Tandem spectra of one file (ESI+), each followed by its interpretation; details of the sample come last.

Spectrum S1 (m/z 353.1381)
(67.0550 1)[C5H7+]  (69.0707 3)[C5H9+]  (79.0548 2)[C6H7+]  (81.0704 2)[C6H9+]  (91.0546 1)[C7H7+]  (93.0704 2)[C7H9+]  (95.0858 2)[C7H11+]  (105.0700 2)[C8H9+]  (109.1013 1)[C8H13+]  (121.1016 1)[C9H13+]  (133.0285 4)[C8H5O2+]  (147.0438 2)[C9H7O2+]  (163.0392 6)[C9H7O3+]  (173.0596 1)[C11H9O2+]  (215.1066 2)[C14H15O2+]  (249.0909 2)[C17H13O2+]  (253.0495 2)[C15H9O4+]  (267.1011 2)[C17H15O3+ (C4H6O2 lost)]  (281.0448 5)[C16H9O5+ (C5H12 lost)]  (282.0510 1)  (283.0598 6)[C16H11O5+ (C5H10 lost)]  (297.0753 2)[C17H13O5+ (C4H8 lost)]  (308.0671 3)  (323.0912 18)[C19H15O5+ (C2H6 lost)]  (325.1068 2)[C19H17O5+ (C2H4 lost)]  (337.1070 9)[C20H17O5+ (CH4 lost)]  (338.1153 8)[C20H18O5+•]  (353.1383 100)[precursor]
Best ion formula, uncertain: C21H21O5+. (p = 0.89). Collision energy 27.5.

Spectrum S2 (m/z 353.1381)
(56.9656 4)  (67.0549 4)[C5H7+]  (69.0705 4)  (79.0550 4)  (81.0707 8)[C6H9+]  (83.0133 5)[C4H3O2+]  (93.0703 5)[C7H9+]  (95.0858 4)[C7H11+]  (105.0701 4)  (107.0496 5)[C7H7O+]  (121.0285 5)[C7H5O2+]  (121.1010 5)[C9H13+]  (145.1014 4)  (149.0233 50)[C8H5O3+]  (193.0498 4)  (198.0681 4)  (213.0908 21)[C14H13O2+]  (223.0754 5)[C15H11O2+]  (241.0862 4)[C15H13O3+]  (251.0702 5)[C16H11O3+]  (269.0806 88)[C16H13O4+ (C5H8O lost)]  (270.0842 6)  (282.0522 6)  (295.0602 5)[C17H11O5+ (C4H10 lost)]  (297.0755 100)[C17H13O5+ (C4H8 lost)]  (298.0801 9)  (323.0899 10)  (353.1382 57)[precursor]
Best ion formula, uncertain: C21H21O5+. (p = 0.62). Collision energy 27.5.

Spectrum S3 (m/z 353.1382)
(81.0703 1)[C6H9+]  (91.0548 1)[C7H7+]  (93.0702 1)[C7H9+]  (95.0860 1)[C7H11+]  (107.0495 4)[C7H7O+]  (123.0446 1)[C7H7O2+]  (135.0440 2)[C8H7O2+]  (147.0440 6)[C9H7O2+]  (161.0598 1)[C10H9O2+]  (163.0753 1)[C10H11O2+]  (187.0759 1)[C12H11O2+]  (207.1009 1)[C12H15O3+]  (231.1018 1)[C14H15O3+]  (237.0908 1)[C16H13O2+]  (265.0859 1)[C17H13O3+ (C4H8O2 lost)]  (291.0649 2)[C18H11O4+ (C3H10O lost)]  (292.0729 7)[C18H12O4+•]  (293.0806 12)[C18H13O4+ (C3H8O lost)]  (294.0849 1)  (295.0965 2)[C18H15O4+ (C3H6O lost)]  (305.0802 2)[C19H13O4+ (C2H8O lost)]  (307.0963 7)[C19H15O4+ (C2H6O lost)]  (309.1119 2)[C19H17O4+ (C2H4O lost)]  (323.0914 13)[C19H15O5+ (C2H6 lost)]  (324.0947 1)  (337.1068 3)[C20H17O5+ (CH4 lost)]  (338.1140 2)  (353.1381 100)[precursor]
Best ion formula, uncertain: C21H21O5+. (p = 0.81). Collision energy 27.5.

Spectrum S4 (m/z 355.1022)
(59.0499 1)  (85.0289 1)  (91.0585 2)  (122.0602 3)  (133.0285 17)[C8H5O2+]  (133.0648 1)  (137.0597 5)[C8H9O2+]  (149.0593 2)[C9H9O2+]  (150.0550 2)  (161.0596 1)  (165.0549 2)  (168.0656 1)  (170.0805 1)  (178.0261 8)  (193.0495 100)[C10H9O4+]  (194.0529 2)  (201.0550 1)  (337.1365 1)
[M+H]+, C16H18O9, COc1cc2ccc(=O)oc2cc1OC1OC(CO)C(O)C(O)C1O, Scopolin [level 2] A positional isomer or stereoisomer could give the same spectrum. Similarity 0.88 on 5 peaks. Collision energy 27.5.

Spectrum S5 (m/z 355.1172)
(67.0549 1)  (69.0705 1)  (81.0703 1)  (121.0285 2)  (137.0233 1)  (141.0179 1)  (165.0183 3)[C8H5O4+]  (183.0287 3)  (199.0751 2)  (239.0695 1)  (255.0651 3)[C15H11O4+]  (267.0649 3)[C16H11O4+ (C4H8O2 lost)]  (271.0601 1)  (283.0598 71)[C16H11O5+ (C4H8O lost)]  (284.0634 1)  (295.0604 9)[C17H11O5+ (C3H8O lost)]  (295.0950 1)  (297.0759 2)  (307.0598 1)  (308.0678 2)  (309.1124 1)  (319.0958 2)  (321.0746 1)  (322.0839 2)  (337.1067 14)[C20H17O5+ (H2O lost)]  (355.1172 100)[precursor]
Ion formula C20H19O6+; adduct and structure open. (p = 1.00). Collision energy 27.5.

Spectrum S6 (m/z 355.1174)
(55.0187 2)  (68.9977 1)  (137.0233 2)  (141.0181 9)[C6H5O4+]  (165.0182 35)[C8H5O4+]  (183.0288 35)[C8H7O5+]  (253.0498 2)  (281.0443 19)[C16H9O5+ (C4H10O lost)]  (299.0547 100)[C16H11O6+ (C4H8 lost)]  (300.0578 2)  (355.1171 15)[precursor]
C20H19O6+; most likely C20H18O6 as [M+H]+. No structure assigned. (p = 1.00). Collision energy 27.5.
Ranked candidates for C20H18O6 [M+H]+: Luteone, CC(C)=CCc1c(O)cc2occ(-c3ccc(O)cc3O)c(=O)c2c1O, p=35% | Artocarpesin, CC(C)=CCc1c(O)cc2oc(-c3ccc(O)cc3O)cc(=O)c2c1O, p=4% | other, p=61%

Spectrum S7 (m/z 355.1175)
(67.0550 3)  (69.0706 2)  (81.0705 2)  (91.0546 2)  (95.0860 1)  (119.0857 2)  (121.0286 2)  (147.0439 5)[C9H7O2+]  (147.0803 2)  (177.0910 7)[C11H13O2+]  (191.1064 2)  (221.1171 12)  (239.0701 2)  (267.0649 5)[C16H11O4+ (C4H8O2 lost)]  (283.0600 34)[C16H11O5+ (C4H8O lost)]  (295.0603 7)[C17H11O5+ (C3H8O lost)]  (295.0959 2)  (299.0552 2)  (307.0599 4)  (308.0675 5)  (309.0753 2)  (309.1127 2)  (319.0965 7)[C20H15O4+ (2 H2O lost)]  (321.0752 2)  (322.0832 7)  (337.1069 100)[C20H17O5+ (H2O lost)]  (338.1104 2)  (355.1160 3)[precursor]
Ion formula C20H19O6+; adduct and structure open. (p = 1.00). Collision energy 27.5.

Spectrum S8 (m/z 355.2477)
(67.0550 48)[C5H7+]  (69.0342 42)[C4H5O+]  (69.0706 29)[C5H9+]  (81.0705 81)[C6H9+]  (85.0654 39)[C5H9O+]  (91.0545 18)[C7H7+]  (93.0704 36)[C7H9+]  (95.0496 18)[C6H7O+]  (95.0860 39)[C7H11+]  (105.0703 25)[C8H9+]  (107.0859 46)[C8H11+]  (109.1015 100)[C8H13+]  (119.0857 22)[C9H11+]  (121.1013 34)[C9H13+]  (123.1170 32)[C9H15+]  (125.0962 90)[C8H13O+]  (133.1012 17)[C10H13+]  (137.0598 19)[C8H9O2+]  (137.0961 29)[C9H13O+]  (151.1118 18)[C10H15O+]  (161.0598 23)[C10H9O2+]  (165.0910 30)[C10H13O2+]  (169.1224 18)[C10H17O2+]  (175.0753 21)[C11H11O2+]  (201.0544 23)  (301.2159 21)[C20H29O2+ (3 H2O lost)]  (319.2265 26)[C20H31O3+ (2 H2O lost)]  (337.2370 19)[C20H33O4+ (H2O lost)]
Formula only (level 4): C20H34O5, [M+H]+. Collision energy 27.5.

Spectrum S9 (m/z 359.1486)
(181.0494 21)[C9H9O4+]  (195.0807 8)[C14H11O+]  (221.0961 9)[C16H13O+]  (223.0752 10)[C15H11O2+]  (224.0830 6)  (237.0907 8)[C16H13O2+]  (238.0988 8)[C16H14O2+•]  (239.0694 7)  (240.0779 11)[C15H12O3+•]  (252.0779 6)  (253.0858 20)[C16H13O3+]  (253.1221 8)[C17H17O2+]  (255.1016 7)[C16H15O3+]  (257.0806 7)[C15H13O4+]  (265.0860 6)[C17H13O3+ (C3H10O3 lost)]  (267.1010 6)[C17H15O3+ (C3H8O3 lost)]  (269.0805 12)[C16H13O4+ (C4H10O2 lost)]  (281.0811 7)[C17H13O4+ (C3H10O2 lost)]  (281.1170 8)[C18H17O3+ (C2H6O3 lost)]  (283.0963 15)[C17H15O4+ (C3H8O2 lost)]  (298.0830 8)[C17H14O5+•]  (300.0992 18)[C17H16O5+•]  (313.1067 74)[C18H17O5+ (C2H6O lost)]  (313.1433 49)[C19H21O4+ (CH2O2 lost)]  (327.1224 31)[C19H19O5+ (CH4O lost)]  (331.1537 19)[C19H23O5+ (CO lost)]  (341.1380 45)[C20H21O5+ (H2O lost)]  (359.1485 100)[precursor]
C20H23O6+; most likely C20H22O6 as [M+H]+. No structure assigned. Likely class: 2-arylbenzofuran flavonoids. (p = 1.00). Collision energy 27.5.
Ranked candidates for C20H22O6 [M+H]+: COc1cc(-c2cc3cc(CCCO)cc(OC)c3o2)cc(OC)c1O, p=44% | other, p=56%

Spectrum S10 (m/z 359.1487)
(121.0286 7)[C7H5O2+]  (181.0499 24)[C9H9O4+]  (195.0804 8)[C14H11O+]  (221.0963 10)[C16H13O+]  (223.0753 10)[C15H11O2+]  (237.0906 8)[C16H13O2+]  (238.0989 7)  (240.0780 11)[C15H12O3+•]  (249.0910 7)[C17H13O2+]  (253.0859 23)[C16H13O3+]  (253.1224 7)[C17H17O2+]  (255.1012 8)[C16H15O3+]  (257.0805 8)[C15H13O4+]  (269.0805 11)[C16H13O4+ (C4H10O2 lost)]  (281.0810 7)[C17H13O4+ (C3H10O2 lost)]  (281.1172 8)[C18H17O3+ (C2H6O3 lost)]  (283.0965 15)[C17H15O4+ (C3H8O2 lost)]  (298.0834 8)  (299.1278 7)[C18H19O4+ (C2H4O2 lost)]  (300.0990 18)[C17H16O5+•]  (309.1111 7)  (313.1068 78)[C18H17O5+ (C2H6O lost)]  (313.1434 55)[C19H21O4+ (CH2O2 lost)]  (326.1148 7)  (327.1225 32)[C19H19O5+ (CH4O lost)]  (331.1536 19)[C19H23O5+ (CO lost)]  (341.1380 44)[C20H21O5+ (H2O lost)]  (359.1487 100)[precursor]
C20H23O6+; most likely C20H22O6 as [M+H]+. No structure assigned. Likely class: 2-arylbenzofuran flavonoids. (p = 1.00). Collision energy 27.5.
Ranked candidates for C20H22O6 [M+H]+: COc1cc(-c2cc3cc(CCCO)cc(OC)c3o2)cc(OC)c1O, p=44% | other, p=56%

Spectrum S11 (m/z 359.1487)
(81.0705 9)[C6H9+]  (109.1016 8)[C8H13+]  (181.0495 13)[C9H9O4+]  (195.0800 8)[C14H11O+]  (221.0963 7)[C16H13O+]  (223.0751 9)[C15H11O2+]  (237.0909 7)[C16H13O2+]  (239.0698 7)[C15H11O3+]  (240.0771 9)  (251.0704 7)  (253.0857 14)[C16H13O3+]  (257.0810 8)[C15H13O4+]  (265.0859 7)[C17H13O3+ (C3H10O3 lost)]  (267.1017 7)[C17H15O3+ (C3H8O3 lost)]  (269.0807 10)[C16H13O4+ (C4H10O2 lost)]  (281.1170 7)[C18H17O3+ (C2H6O3 lost)]  (283.0964 10)[C17H15O4+ (C3H8O2 lost)]  (295.0962 7)[C18H15O4+ (C2H8O2 lost)]  (299.0913 12)[C17H15O5+ (C3H8O lost)]  (299.1274 7)[C18H19O4+ (C2H4O2 lost)]  (300.0991 15)[C17H16O5+•]  (309.1127 8)[C19H17O4+ (CH6O2 lost)]  (313.1068 54)[C18H17O5+ (C2H6O lost)]  (313.1434 33)[C19H21O4+ (CH2O2 lost)]  (327.1222 19)[C19H19O5+ (CH4O lost)]  (331.1532 13)[C19H23O5+ (CO lost)]  (341.1377 31)[C20H21O5+ (H2O lost)]  (359.1486 100)[precursor]
C20H23O6+; most likely C20H22O6 as [M+H]+. No structure assigned. (p = 0.97). Collision energy 27.5.
Ranked candidates for C20H22O6 [M+H]+: COc1cc(-c2cc3cc(CCCO)cc(OC)c3o2)cc(OC)c1O, p=44% | other, p=56%

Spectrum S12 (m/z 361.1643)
(91.0548 29)[C7H7+]  (93.0704 16)[C7H9+]  (105.0704 14)[C8H9+]  (107.0495 35)[C7H7O+]  (121.0650 25)[C8H9O+]  (129.0700 31)[C10H9+]  (137.0598 20)[C8H9O2+]  (151.0755 19)[C9H11O2+]  (153.0546 15)[C8H9O3+]  (157.0649 21)[C11H9O+]  (161.0599 57)[C10H9O2+]  (161.0961 16)[C11H13O+]  (163.0754 24)[C10H11O2+]  (167.0705 77)[C9H11O3+]  (174.0676 15)[C11H10O2+•]  (181.0859 100)[C10H13O3+]  (189.0910 93)[C12H13O2+]  (195.0805 15)[C14H11O+]  (207.1010 28)[C12H15O3+]  (225.0907 20)[C15H13O2+]  (253.0864 16)  (257.1169 17)[C16H17O3+]  (283.0962 14)[C17H15O4+ (C3H10O2 lost)]  (285.1119 34)[C17H17O4+ (C3H8O2 lost)]  (315.1221 22)[C18H19O5+ (C2H6O lost)]  (317.1379 28)[C18H21O5+ (C2H4O lost)]  (343.1536 16)[C20H23O5+ (H2O lost)]  (361.1653 30)[precursor]
Ion formula C20H25O6+; adduct and structure open. (p = 1.00). Collision energy 27.5.

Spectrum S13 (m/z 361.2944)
(55.0552 34)[C4H7+]  (56.9656 28)  (57.0706 23)[C4H9+]  (67.0550 47)[C5H7+]  (69.0707 74)[C5H9+]  (69.9881 28)  (79.0547 36)[C6H7+]  (81.0704 96)[C6H9+]  (83.0860 46)[C6H11+]  (85.0653 32)[C5H9O+]  (93.0703 41)[C7H9+]  (95.0860 100)[C7H11+]  (97.1016 22)[C7H13+]  (105.0702 23)[C8H9+]  (107.0858 45)[C8H11+]  (109.1013 77)[C8H13+]  (111.1168 20)[C8H15+]  (119.0856 21)[C9H11+]  (121.1013 39)[C9H13+]  (123.1168 34)[C9H15+]  (135.1168 29)[C10H15+]  (137.1326 20)[C10H17+]  (191.0336 36)  (247.2433 20)[C18H31+]  (289.2527 21)[C20H33O+ (H8O4 lost)]  (307.2629 33)[C20H35O2+ (3 H2O lost)]  (329.0674 17)  (338.0721 16)
C20H41O5+; most likely C20H40O5 as [M+H]+. No structure assigned. (p = 0.95). Collision energy 27.5.

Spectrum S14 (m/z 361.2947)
(55.0551 25)[C4H7+]  (57.0707 26)[C4H9+]  (67.0550 26)[C5H7+]  (69.0707 60)[C5H9+]  (71.0863 16)[C5H11+]  (79.0549 19)[C6H7+]  (81.0706 100)[C6H9+]  (83.0861 36)[C6H11+]  (93.0704 34)[C7H9+]  (95.0860 90)[C7H11+]  (97.1015 25)[C7H13+]  (105.0705 19)[C8H9+]  (107.0859 45)[C8H11+]  (109.1016 63)[C8H13+]  (111.1172 22)[C8H15+]  (119.0858 13)[C9H11+]  (121.1014 65)[C9H13+]  (123.1169 31)[C9H15+]  (125.1324 13)[C9H17+]  (135.1171 30)[C10H15+]  (137.1327 17)[C10H17+]  (149.1325 16)[C11H17+]  (167.0703 13)  (181.1222 28)[C11H17O2+]  (247.2421 41)[C18H31+]  (271.2416 18)[C20H31+ (H10O5 lost)]  (289.2525 22)[C20H33O+ (H8O4 lost)]  (307.2626 32)[C20H35O2+ (3 H2O lost)]
C20H41O5+; most likely C20H40O5 as [M+H]+. No structure assigned. (p = 0.94). Collision energy 27.5.

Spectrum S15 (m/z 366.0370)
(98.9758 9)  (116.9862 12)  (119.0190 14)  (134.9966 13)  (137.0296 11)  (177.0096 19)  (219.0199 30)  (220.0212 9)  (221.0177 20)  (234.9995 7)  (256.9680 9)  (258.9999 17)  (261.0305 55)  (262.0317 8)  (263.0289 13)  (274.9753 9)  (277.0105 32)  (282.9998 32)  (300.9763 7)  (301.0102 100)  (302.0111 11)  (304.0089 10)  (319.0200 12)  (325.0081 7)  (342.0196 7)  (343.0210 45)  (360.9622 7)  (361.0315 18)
Unknown. Collision energy 27.5.

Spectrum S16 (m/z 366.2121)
(69.0342 7)[C4H5O+]  (69.0707 7)[C5H9+]  (71.0499 10)[C4H7O+]  (73.0291 3)  (79.0549 15)[C6H7+]  (81.0705 100)[C6H9+]  (83.0498 9)[C5H7O+]  (85.0290 14)[C4H5O2+]  (91.0547 4)[C7H7+]  (93.0704 19)[C7H9+]  (95.0496 3)  (95.0861 4)  (97.0289 5)[C5H5O2+]  (99.0810 4)[C6H11O+]  (105.0704 4)[C8H9+]  (107.0862 4)  (123.1171 7)[C9H15+]  (127.0393 7)[C6H7O3+]  (133.1013 6)[C10H13+]  (145.0495 7)[C6H9O4+]  (147.0916 8)  (151.1120 7)[C10H15O+]  (169.1219 4)[C10H17O2+]  (187.0967 3)  (204.9793 4)  (243.1230 10)  (281.1495 11)  (350.1335 4)
C16H32NO8+; most likely C16H28O8 as [M+NH4]+. No structure assigned. (p = 0.97). Collision energy 27.5.

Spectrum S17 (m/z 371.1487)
(147.1169 4)[C11H15+]  (191.1430 12)[C13H19O+]  (209.1541 4)  (221.0598 3)  (222.0672 5)  (234.0671 4)  (235.0756 4)[C16H11O2+]  (236.0829 4)  (249.0910 13)[C17H13O2+]  (250.0622 4)  (251.0698 3)  (252.0780 10)  (263.0699 4)  (264.0782 5)  (265.0856 17)[C17H13O3+]  (266.0930 11)  (277.0854 4)[C18H13O3+ (C3H10O3 lost)]  (278.0929 4)  (280.0732 11)[C17H12O4+•]  (281.0802 7)[C17H13O4+ (C4H10O2 lost)]  (293.1168 13)[C19H17O3+ (C2H6O3 lost)]  (295.0962 5)[C18H15O4+ (C3H8O2 lost)]  (296.1036 10)[C18H16O4+•]  (311.1274 11)[C19H19O4+ (C2H4O2 lost)]  (321.1125 7)[C20H17O4+ (CH6O2 lost)]  (339.1225 100)[C20H19O5+ (CH4O lost)]  (340.1276 11)  (371.1487 54)[precursor]
Ion formula C21H23O6+; adduct and structure open. (p = 0.94). Collision energy 27.5.

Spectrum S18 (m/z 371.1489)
(65.0392 2)  (69.0706 3)  (79.0550 2)  (91.0545 4)  (95.0497 2)  (105.0703 5)[C8H9+]  (107.0496 2)  (108.0210 3)  (119.0493 2)  (119.0859 2)  (121.0650 2)  (123.0443 2)  (133.0648 3)  (137.0233 7)[C7H5O3+]  (149.0598 3)  (151.0390 100)[C8H7O3+]  (152.0422 2)  (163.0392 4)  (163.0754 7)[C10H11O2+]  (177.0545 3)  (179.0339 17)[C9H7O4+]  (205.1223 23)[C13H17O2+]  (219.1016 11)[C13H15O3+]  (233.1172 8)[C14H17O3+]  (303.0862 2)  (325.1432 5)[C20H21O4+ (CH2O2 lost)]  (353.1390 2)  (371.1488 10)[precursor]
Ion formula C21H23O6+; adduct and structure open. (p = 0.99). Collision energy 27.5.

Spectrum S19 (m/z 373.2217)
(67.0550 17)[C5H7+]  (69.0343 19)[C4H5O+]  (69.0706 17)[C5H9+]  (79.0549 14)[C6H7+]  (81.0706 45)[C6H9+]  (85.0291 34)[C4H5O2+]  (91.0548 21)[C7H7+]  (93.0703 35)[C7H9+]  (95.0860 42)[C7H11+]  (97.0290 12)[C5H5O2+]  (105.0704 46)[C8H9+]  (107.0859 53)[C8H11+]  (109.1015 36)[C8H13+]  (119.0857 67)[C9H11+]  (121.1015 15)[C9H13+]  (123.1171 14)[C9H15+]  (133.1013 48)[C10H13+]  (135.1170 23)[C10H15+]  (137.0597 15)[C8H9O2+]  (137.0961 14)[C9H13O+]  (147.1169 14)[C11H15+]  (163.1480 17)[C12H19+]  (167.0705 30)[C9H11O3+]  (175.1481 100)[C13H19+]  (193.1586 35)[C13H21O+]  (201.0541 21)[C12H9O3+]  (211.1694 32)[C13H23O2+]  (313.1074 26)
C19H33O7+; most likely C19H32O7 as [M+H]+. No structure assigned. (p = 0.86). Collision energy 27.5.

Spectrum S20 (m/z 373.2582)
(55.0551 19)[C4H7+]  (67.0549 22)[C5H7+]  (69.0342 39)[C4H5O+]  (69.0705 26)[C5H9+]  (79.0549 24)[C6H7+]  (81.0705 71)[C6H9+]  (91.0545 19)[C7H7+]  (93.0703 55)[C7H9+]  (95.0860 50)[C7H11+]  (105.0702 38)[C8H9+]  (107.0857 46)[C8H11+]  (109.1014 33)[C8H13+]  (119.0855 34)[C9H11+]  (121.1013 59)[C9H13+]  (123.1167 22)[C9H15+]  (133.1013 37)[C10H13+]  (135.1167 40)[C10H15+]  (137.0962 21)[C9H13O+]  (139.1116 26)[C9H15O+]  (145.1012 19)[C11H13+]  (147.1168 37)[C11H15+]  (151.1118 35)[C10H15O+]  (167.0702 27)[C9H11O3+]  (175.1118 26)[C12H15O+]  (283.2053 36)[C20H27O+ (H10O5 lost)]  (301.2159 100)[C20H29O2+ (H8O4 lost)]  (319.2263 40)[C20H31O3+ (3 H2O lost)]  (337.2367 23)[C20H33O4+ (2 H2O lost)]
C20H37O6+; most likely C20H36O6 as [M+H]+. No structure assigned. (p = 0.93). Collision energy 27.5.

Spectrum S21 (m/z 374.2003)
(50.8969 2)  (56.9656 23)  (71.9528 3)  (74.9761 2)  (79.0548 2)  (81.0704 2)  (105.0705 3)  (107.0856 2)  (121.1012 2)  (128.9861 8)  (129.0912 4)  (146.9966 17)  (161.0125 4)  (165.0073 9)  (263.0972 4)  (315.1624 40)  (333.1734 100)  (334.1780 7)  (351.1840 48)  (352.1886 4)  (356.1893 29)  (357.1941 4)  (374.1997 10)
Unknown. Collision energy 27.5.

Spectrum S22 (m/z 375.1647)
(69.0341 5)[C4H5O+]  (81.0341 3)  (85.0290 8)[C4H5O2+]  (86.0968 2)  (87.0083 2)  (91.0545 3)  (93.0705 2)  (97.0288 4)  (105.0703 4)  (107.0858 6)[C8H11+]  (109.0288 3)  (119.0857 9)[C9H11+]  (121.1014 2)  (127.0390 100)[C6H7O3+]  (128.0422 2)  (131.0856 4)[C10H11+]  (137.0596 8)[C8H9O2+]  (145.0496 2)  (147.0803 4)[C10H11O+]  (149.0961 4)  (161.0603 2)  (165.0908 4)  (167.0705 2)  (167.1065 2)  (177.0909 4)  (195.1013 5)[C11H15O3+]  (213.1119 30)[C11H17O4+]  (375.1612 2)[precursor]
C17H27O9+; most likely C17H26O9 as [M+H]+. No structure assigned. (p = 0.98). Collision energy 27.5.

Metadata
Source given for the study: Lespedeza thunbergii subsp. Formosa
Instrument: Q Exactive
Dataset: Reference metabolome of Lespedeza thunbergii subsp. Formosa, several tissues, redundant spectra removed
